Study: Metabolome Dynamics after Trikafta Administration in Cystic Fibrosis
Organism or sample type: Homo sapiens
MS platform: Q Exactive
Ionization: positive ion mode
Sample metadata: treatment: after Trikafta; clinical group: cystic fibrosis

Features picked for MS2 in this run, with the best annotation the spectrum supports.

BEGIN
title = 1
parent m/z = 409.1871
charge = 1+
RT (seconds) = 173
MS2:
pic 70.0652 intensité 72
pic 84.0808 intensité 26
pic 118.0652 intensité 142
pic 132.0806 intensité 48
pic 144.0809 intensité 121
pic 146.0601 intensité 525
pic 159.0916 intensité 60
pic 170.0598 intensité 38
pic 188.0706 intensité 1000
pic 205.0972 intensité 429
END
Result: Ion formula C22H25N4O4+; adduct and structure open. Class: Indoles and derivatives.
Peak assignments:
205.0972 = C11H13N2O2+
188.0706 = C11H10NO2+
159.0916 = C10H11N2+
146.0601 = C9H8NO+
144.0809 = C10H10N+
132.0806 = C9H10N+
118.0652 = C8H8N+
70.0652 = C4H8N+
Ranked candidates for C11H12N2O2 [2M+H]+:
Tryptophan, NC(Cc1c[nH]c2ccccc12)C(=O)O, p=0.30
not listed, p=0.70

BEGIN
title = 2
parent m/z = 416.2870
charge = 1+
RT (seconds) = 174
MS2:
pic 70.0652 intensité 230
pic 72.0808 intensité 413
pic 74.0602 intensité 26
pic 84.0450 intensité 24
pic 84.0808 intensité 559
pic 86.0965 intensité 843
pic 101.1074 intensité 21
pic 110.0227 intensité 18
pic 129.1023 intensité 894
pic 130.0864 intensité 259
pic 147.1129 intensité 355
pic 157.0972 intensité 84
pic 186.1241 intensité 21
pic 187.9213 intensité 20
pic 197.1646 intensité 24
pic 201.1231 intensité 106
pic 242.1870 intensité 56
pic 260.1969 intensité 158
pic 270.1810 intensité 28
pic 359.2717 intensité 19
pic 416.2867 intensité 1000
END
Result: Likely formula C19H37N5O5 ([M+H]+, ion C19H38N5O5+). Class: Polypeptides.
Peak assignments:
416.2867 = precursor
260.1969 = C12H26N3O3+
242.1870 = C12H24N3O2+
201.1231 = C9H17N2O3+
157.0972 = C7H13N2O2+
147.1129 = C6H15N2O2+
130.0864 = C6H12NO2+
129.1023 = C6H13N2O+
86.0965 = C5H12N+
84.0808 = C5H10N+
72.0808 = C4H10N+
70.0652 = C4H8N+

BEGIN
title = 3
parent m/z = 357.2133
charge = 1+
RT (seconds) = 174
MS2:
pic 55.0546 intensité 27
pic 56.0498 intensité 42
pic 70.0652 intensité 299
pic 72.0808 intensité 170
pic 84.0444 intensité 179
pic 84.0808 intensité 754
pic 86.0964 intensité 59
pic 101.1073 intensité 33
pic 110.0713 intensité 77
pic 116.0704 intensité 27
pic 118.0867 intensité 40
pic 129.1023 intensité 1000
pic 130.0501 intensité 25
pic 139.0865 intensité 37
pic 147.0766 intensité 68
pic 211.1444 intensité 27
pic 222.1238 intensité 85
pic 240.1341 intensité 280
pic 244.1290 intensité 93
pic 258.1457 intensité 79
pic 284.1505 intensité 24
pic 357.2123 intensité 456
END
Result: Ion formula C16H29N4O5+; adduct and structure open.
Peak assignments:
357.2123 = precursor
258.1457 = C11H20N3O4+ (loss of C5H9NO)
244.1290 = C10H18N3O4+
240.1341 = C11H18N3O3+
222.1238 = C11H16N3O2+
147.0766 = C5H11N2O3+
129.1023 = C6H13N2O+
110.0713 = C5H8N3+
86.0964 = C5H12N+
84.0808 = C5H10N+
84.0444 = C4H6NO+
72.0808 = C4H10N+
70.0652 = C4H8N+
56.0498 = C3H6N+

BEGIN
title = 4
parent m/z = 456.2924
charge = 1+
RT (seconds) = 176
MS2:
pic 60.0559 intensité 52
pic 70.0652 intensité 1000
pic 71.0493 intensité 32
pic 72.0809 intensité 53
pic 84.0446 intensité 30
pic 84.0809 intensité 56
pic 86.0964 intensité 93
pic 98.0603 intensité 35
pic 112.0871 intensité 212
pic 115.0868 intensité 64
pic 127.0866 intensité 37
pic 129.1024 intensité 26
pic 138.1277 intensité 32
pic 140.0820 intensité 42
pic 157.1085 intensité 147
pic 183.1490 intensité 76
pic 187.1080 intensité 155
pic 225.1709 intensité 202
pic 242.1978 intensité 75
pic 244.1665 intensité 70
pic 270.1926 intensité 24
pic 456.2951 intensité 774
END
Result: Ion formula C20H38N7O5+; adduct and structure open. Class: Polypeptides.
Peak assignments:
456.2951 = precursor
244.1665 = C11H22N3O3+
242.1978 = C11H24N5O+
225.1709 = C11H21N4O+
187.1080 = C8H15N2O3+
183.1490 = C10H19N2O+
157.1085 = C6H13N4O+
140.0820 = C6H10N3O+
115.0868 = C5H11N2O+
112.0871 = C5H10N3+
86.0964 = C5H12N+
84.0809 = C5H10N+
72.0809 = C4H10N+
70.0652 = C4H8N+

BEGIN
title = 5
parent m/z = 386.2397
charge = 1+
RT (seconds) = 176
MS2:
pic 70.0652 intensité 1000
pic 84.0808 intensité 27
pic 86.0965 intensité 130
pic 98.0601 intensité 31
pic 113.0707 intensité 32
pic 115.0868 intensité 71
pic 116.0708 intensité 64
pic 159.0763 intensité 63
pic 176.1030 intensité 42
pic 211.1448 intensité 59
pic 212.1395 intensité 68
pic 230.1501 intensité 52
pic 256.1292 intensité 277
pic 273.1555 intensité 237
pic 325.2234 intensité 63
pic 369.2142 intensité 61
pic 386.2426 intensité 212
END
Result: Likely formula C17H31N5O5 ([M+H]+, ion C17H32N5O5+). Class: Polypeptides.
Peak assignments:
386.2426 = precursor
369.2142 = C17H29N4O5+ (loss of NH3)
325.2234 = C16H29N4O3+ (loss of CH3NO2)
273.1555 = C11H21N4O4+
256.1292 = C11H18N3O4+
230.1501 = C10H20N3O3+
212.1395 = C10H18N3O2+
211.1448 = C11H19N2O2+
176.1030 = C6H14N3O3+
159.0763 = C6H11N2O3+
116.0708 = C5H10NO2+
115.0868 = C5H11N2O+
86.0965 = C5H12N+
70.0652 = C4H8N+
Ranked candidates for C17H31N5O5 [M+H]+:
CCC(C)C(N)C(=O)N1CCCC1C(=O)NC(CCCNC(N)=O)C(=O)O (in silico), p=0.22
not listed, p=0.78

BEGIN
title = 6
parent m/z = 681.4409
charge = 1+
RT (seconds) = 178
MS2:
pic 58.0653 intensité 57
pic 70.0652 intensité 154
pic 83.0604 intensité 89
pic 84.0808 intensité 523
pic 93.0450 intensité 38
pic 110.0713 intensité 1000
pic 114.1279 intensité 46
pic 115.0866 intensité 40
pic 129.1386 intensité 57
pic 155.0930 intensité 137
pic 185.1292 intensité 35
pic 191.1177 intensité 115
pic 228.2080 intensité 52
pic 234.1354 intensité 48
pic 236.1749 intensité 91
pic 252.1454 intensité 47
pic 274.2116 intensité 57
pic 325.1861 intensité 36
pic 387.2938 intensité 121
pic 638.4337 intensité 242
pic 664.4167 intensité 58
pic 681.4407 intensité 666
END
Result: Likely formula C31H56N10O7 ([M+H]+, ion C31H57N10O7+). Class: Carboxylic acids and derivatives.
Peak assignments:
681.4407 = precursor
664.4167 = C31H54N9O7+ (loss of NH3)
638.4337 = C30H56N9O6+ (loss of HNCO)
387.2938 = C15H35N10O2+
252.1454 = C11H18N5O2+
234.1354 = C11H16N5O+
228.2080 = C12H26N3O+
191.1177 = C11H15N2O+
155.0930 = C6H11N4O+
129.1386 = C7H17N2+
114.1279 = C7H16N+
110.0713 = C5H8N3+
84.0808 = C5H10N+
83.0604 = C4H7N2+
70.0652 = C4H8N+
58.0653 = C3H8N+

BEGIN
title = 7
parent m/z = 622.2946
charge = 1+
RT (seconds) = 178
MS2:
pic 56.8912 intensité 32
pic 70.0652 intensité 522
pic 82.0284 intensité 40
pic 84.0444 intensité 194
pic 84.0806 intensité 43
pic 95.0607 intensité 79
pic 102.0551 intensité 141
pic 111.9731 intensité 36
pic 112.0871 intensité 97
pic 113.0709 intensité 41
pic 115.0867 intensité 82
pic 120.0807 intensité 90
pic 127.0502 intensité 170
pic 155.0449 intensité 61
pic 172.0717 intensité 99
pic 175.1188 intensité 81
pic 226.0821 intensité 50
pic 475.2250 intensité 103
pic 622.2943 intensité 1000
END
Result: Likely formula C26H39N9O9 ([M+H]+, ion C26H40N9O9+). Class: Carboxylic acids and derivatives.
Peak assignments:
622.2943 = precursor
475.2250 = C17H31N8O8+
226.0821 = C9H12N3O4+
175.1188 = C6H15N4O2+
172.0717 = C6H10N3O3+
155.0449 = C6H7N2O3+
127.0502 = C5H7N2O2+
120.0807 = C8H10N+
115.0867 = C5H11N2O+
113.0709 = C5H9N2O+
112.0871 = C5H10N3+
102.0551 = C4H8NO2+
95.0607 = C5H7N2+
84.0806 = C5H10N+
84.0444 = C4H6NO+
82.0284 = C4H4NO+
70.0652 = C4H8N+
Ranked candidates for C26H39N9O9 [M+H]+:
N=C(N)NCCCC(NC(=O)C(CCC(=O)O)NC(=O)C(CC(N)=O)NC(=O)CN)C(=O)NC(Cc1ccccc1)C(=O)O (in silico), p=0.21
not listed, p=0.79

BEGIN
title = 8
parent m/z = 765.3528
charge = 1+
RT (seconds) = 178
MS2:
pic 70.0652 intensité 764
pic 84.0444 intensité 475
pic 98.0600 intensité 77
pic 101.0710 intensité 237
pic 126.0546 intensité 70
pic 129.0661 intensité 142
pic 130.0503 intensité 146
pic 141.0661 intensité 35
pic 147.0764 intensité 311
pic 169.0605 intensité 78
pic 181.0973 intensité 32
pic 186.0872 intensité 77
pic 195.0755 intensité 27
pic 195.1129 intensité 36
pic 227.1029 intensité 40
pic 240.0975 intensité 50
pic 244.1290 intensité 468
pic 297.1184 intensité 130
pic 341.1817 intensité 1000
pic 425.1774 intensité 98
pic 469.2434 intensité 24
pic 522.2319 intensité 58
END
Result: Likely formula C32H48N10O12 ([M+H]+, ion C32H49N10O12+). Class: Polypeptides.
Peak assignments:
244.1290 = C10H18N3O4+
240.0975 = C10H14N3O4+
227.1029 = C10H15N2O4+
186.0872 = C7H12N3O3+
169.0605 = C7H9N2O3+
147.0764 = C5H11N2O3+
130.0503 = C5H8NO3+
129.0661 = C5H9N2O2+
126.0546 = C6H8NO2+
101.0710 = C4H9N2O+
98.0600 = C5H8NO+
84.0444 = C4H6NO+
70.0652 = C4H8N+
Ranked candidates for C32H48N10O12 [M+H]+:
NC(=O)CCC(NC(=O)C1CCCN1C(=O)C1CCCN1C(=O)C(CCC(N)=O)NC(=O)C(CCC(N)=O)NC(=O)CNC(=O)C1CCC(=O)N1)C(=O)O (in silico), p=0.21
not listed, p=0.79

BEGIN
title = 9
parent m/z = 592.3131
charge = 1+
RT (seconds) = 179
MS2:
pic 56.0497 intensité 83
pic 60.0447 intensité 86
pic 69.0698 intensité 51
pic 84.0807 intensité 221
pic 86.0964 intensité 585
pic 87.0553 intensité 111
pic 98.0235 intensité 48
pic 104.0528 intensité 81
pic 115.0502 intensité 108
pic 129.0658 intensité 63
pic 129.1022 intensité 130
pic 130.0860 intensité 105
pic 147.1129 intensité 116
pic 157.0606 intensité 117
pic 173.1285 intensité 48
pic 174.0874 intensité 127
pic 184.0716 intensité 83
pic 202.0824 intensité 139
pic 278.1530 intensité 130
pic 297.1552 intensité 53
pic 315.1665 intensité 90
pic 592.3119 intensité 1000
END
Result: Likely formula C24H45N7O8S ([M+H]+, ion C24H46N7O8S+). Class: Polypeptides.
Peak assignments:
592.3119 = precursor
315.1665 = C13H23N4O5+
202.0824 = C7H12N3O4+
184.0716 = C7H10N3O3+
174.0874 = C6H12N3O3+
173.1285 = C8H17N2O2+
157.0606 = C6H9N2O3+
147.1129 = C6H15N2O2+
130.0860 = C6H12NO2+
129.1022 = C6H13N2O+
129.0658 = C5H9N2O2+
115.0502 = C4H7N2O2+
104.0528 = C4H10NS+
98.0235 = C4H4NO2+
87.0553 = C3H7N2O+
86.0964 = C5H12N+
84.0807 = C5H10N+
69.0698 = C5H9+
60.0447 = C2H6NO+
56.0497 = C3H6N+
Ranked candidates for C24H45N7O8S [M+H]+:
CCC(C)C(NC(=O)C(CO)NC(=O)C(N)CC(N)=O)C(=O)NC(CCSC)C(=O)NC(CCCCN)C(=O)O, p=0.44
not listed, p=0.56

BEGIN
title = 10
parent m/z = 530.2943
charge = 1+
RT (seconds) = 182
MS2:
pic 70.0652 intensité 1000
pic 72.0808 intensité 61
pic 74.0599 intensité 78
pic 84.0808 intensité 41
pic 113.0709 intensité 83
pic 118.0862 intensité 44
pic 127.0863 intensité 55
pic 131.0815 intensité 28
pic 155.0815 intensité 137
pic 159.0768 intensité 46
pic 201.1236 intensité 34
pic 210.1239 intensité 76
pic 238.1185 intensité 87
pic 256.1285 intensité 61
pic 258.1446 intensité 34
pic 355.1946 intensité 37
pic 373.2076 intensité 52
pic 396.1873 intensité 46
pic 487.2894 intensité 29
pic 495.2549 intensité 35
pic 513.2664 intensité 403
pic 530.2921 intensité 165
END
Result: Tentative composition C22H40N7O8+.
Peak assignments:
530.2921 = precursor
513.2664 = C22H37N6O8+ (loss of NH3)
396.1873 = C17H26N5O6+
373.2076 = C16H29N4O6+
256.1285 = C11H18N3O4+
238.1185 = C11H16N3O3+
210.1239 = C10H16N3O2+
159.0768 = C6H11N2O3+
155.0815 = C7H11N2O2+
127.0863 = C6H11N2O+
118.0862 = C5H12NO2+
113.0709 = C5H9N2O+
84.0808 = C5H10N+
74.0599 = C3H8NO+
72.0808 = C4H10N+
70.0652 = C4H8N+

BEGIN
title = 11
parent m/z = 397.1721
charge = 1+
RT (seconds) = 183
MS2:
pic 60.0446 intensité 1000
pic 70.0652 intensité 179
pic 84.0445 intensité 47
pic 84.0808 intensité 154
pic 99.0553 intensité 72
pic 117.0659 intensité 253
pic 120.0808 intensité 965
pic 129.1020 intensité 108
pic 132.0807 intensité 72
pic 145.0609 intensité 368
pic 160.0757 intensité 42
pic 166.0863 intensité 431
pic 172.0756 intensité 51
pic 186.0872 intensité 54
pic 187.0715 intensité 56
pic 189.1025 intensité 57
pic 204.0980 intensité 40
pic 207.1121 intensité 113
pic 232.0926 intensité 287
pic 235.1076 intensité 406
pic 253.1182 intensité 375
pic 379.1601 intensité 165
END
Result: Likely formula C17H24N4O7 ([M+H]+, ion C17H25N4O7+). Class: Polypeptides.
Peak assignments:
379.1601 = C17H23N4O6+ (loss of H2O)
253.1182 = C12H17N2O4+
235.1076 = C12H15N2O3+
232.0926 = C8H14N3O5+
207.1121 = C11H15N2O2+
204.0980 = C7H14N3O4+
189.1025 = C11H13N2O+
187.0715 = C7H11N2O4+
186.0872 = C7H12N3O3+
172.0756 = C11H10NO+
166.0863 = C9H12NO2+
160.0757 = C10H10NO+
145.0609 = C5H9N2O3+
132.0807 = C9H10N+
129.1020 = C6H13N2O+
120.0808 = C8H10N+
117.0659 = C4H9N2O2+
99.0553 = C4H7N2O+
84.0808 = C5H10N+
84.0445 = C4H6NO+
70.0652 = C4H8N+
60.0446 = C2H6NO+
Ranked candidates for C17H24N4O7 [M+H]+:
NC(CO)C(=O)NCC(=O)NC(CO)C(=O)NC(Cc1ccccc1)C(=O)O (in silico), p=0.19
NCC(=O)NC(CO)C(=O)NC(CO)C(=O)NC(Cc1ccccc1)C(=O)O, p=0.09
not listed, p=0.72

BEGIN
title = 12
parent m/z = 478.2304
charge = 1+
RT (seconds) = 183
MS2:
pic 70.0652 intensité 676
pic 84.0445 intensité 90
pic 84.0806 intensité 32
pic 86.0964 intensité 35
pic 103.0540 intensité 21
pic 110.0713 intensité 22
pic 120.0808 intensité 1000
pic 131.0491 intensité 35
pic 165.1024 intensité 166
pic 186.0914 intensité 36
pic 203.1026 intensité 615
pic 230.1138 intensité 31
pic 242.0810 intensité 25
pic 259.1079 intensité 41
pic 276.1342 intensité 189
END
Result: Likely formula C22H31N5O7 ([M+H]+, ion C22H32N5O7+). Class: Polypeptides.
Peak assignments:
276.1342 = C14H18N3O3+
259.1079 = C14H15N2O3+
203.1026 = C8H15N2O4+
165.1024 = C9H13N2O+
120.0808 = C8H10N+
84.0445 = C4H6NO+
70.0652 = C4H8N+
Ranked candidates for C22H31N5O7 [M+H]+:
NC(=O)CCC(NC(=O)C(N)Cc1ccccc1)C(=O)N1CCCC1C(=O)NC(CO)C(=O)O (in silico), p=0.21
not listed, p=0.79
